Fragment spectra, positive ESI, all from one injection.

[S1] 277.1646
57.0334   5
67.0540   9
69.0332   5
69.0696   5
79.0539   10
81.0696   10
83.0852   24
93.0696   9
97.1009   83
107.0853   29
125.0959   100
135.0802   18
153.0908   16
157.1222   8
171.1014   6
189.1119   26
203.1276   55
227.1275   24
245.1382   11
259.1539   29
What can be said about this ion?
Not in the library, but it fragments like MG 9:1;O2 offset by +14.0157 = +CH2. Ion C13H25O6+, neutral C13H24O6. Treat the relationship as a lead only. Eluted at 6.1 min.

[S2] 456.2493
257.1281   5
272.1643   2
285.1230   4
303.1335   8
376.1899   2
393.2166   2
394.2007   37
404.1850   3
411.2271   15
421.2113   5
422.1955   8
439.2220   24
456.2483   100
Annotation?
Composition C25H34N3O5+; not identified further. Eluted at 6.2 min.

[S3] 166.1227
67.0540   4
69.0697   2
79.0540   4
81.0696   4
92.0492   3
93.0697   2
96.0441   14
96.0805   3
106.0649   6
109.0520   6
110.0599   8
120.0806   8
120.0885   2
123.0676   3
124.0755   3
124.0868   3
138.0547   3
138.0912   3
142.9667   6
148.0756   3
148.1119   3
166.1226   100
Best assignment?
Composition C10H16NO+; not identified further. Eluted at 6.3 min.

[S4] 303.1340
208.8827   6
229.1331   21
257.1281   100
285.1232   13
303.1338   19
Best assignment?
Composition C16H19N2O4+; not identified further. Eluted at 6.2 min.

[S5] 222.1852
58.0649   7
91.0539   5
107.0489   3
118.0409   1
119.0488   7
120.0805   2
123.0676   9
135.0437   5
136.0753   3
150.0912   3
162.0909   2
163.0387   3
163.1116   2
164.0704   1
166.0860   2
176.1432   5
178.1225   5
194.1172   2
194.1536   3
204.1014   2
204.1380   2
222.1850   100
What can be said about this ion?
C14H24NO+; most likely C14H23NO as [M+H]+. No structure assigned. Eluted at 6.3 min.

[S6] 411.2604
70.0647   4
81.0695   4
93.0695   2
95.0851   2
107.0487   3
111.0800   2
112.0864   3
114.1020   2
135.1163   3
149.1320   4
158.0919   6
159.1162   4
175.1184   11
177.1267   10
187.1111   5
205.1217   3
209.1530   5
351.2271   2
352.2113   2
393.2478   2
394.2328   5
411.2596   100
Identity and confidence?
C20H35N4O5+; most likely C20H34N4O5 as [M+H]+. No structure assigned. Class: Carboxylic acids and derivatives. Eluted at 6.1 min.

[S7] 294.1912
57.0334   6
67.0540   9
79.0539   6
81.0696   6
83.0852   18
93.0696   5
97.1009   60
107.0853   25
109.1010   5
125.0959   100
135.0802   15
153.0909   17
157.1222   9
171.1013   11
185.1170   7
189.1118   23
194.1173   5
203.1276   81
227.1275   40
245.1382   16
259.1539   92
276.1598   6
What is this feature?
C13H28NO6+; most likely C13H24O6 as [M+NH4]+. No structure assigned. Eluted at 6.1 min.
Ranked candidates for C13H24O6 [M+NH4]+: 9% 9-O-(2,3-dihydroxypropyl) 1-O-methyl nonanedioate, COC(=O)CCCCCCCC(=O)OCC(O)CO (in silico) | 3% COC(=O)CCCCCCCC(=O)OC(CO)CO (in silico) | 88% other

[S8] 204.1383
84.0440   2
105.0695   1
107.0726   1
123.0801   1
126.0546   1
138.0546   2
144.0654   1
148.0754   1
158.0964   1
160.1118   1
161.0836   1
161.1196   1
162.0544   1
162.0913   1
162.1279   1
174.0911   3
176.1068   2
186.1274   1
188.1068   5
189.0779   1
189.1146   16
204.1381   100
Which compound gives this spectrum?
Composition C13H18NO+; not identified further. Eluted at 6.3 min.

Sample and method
MS platform: Orbitrap Fusion Lumos
Preparation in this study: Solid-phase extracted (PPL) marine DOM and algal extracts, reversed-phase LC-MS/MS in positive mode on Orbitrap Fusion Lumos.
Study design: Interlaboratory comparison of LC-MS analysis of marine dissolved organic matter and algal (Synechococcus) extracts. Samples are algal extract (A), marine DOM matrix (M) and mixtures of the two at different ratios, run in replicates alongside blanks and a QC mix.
This injection: material: algal extract; method: positive mode, MS2, Orbitrap Fusion Lumos
Study: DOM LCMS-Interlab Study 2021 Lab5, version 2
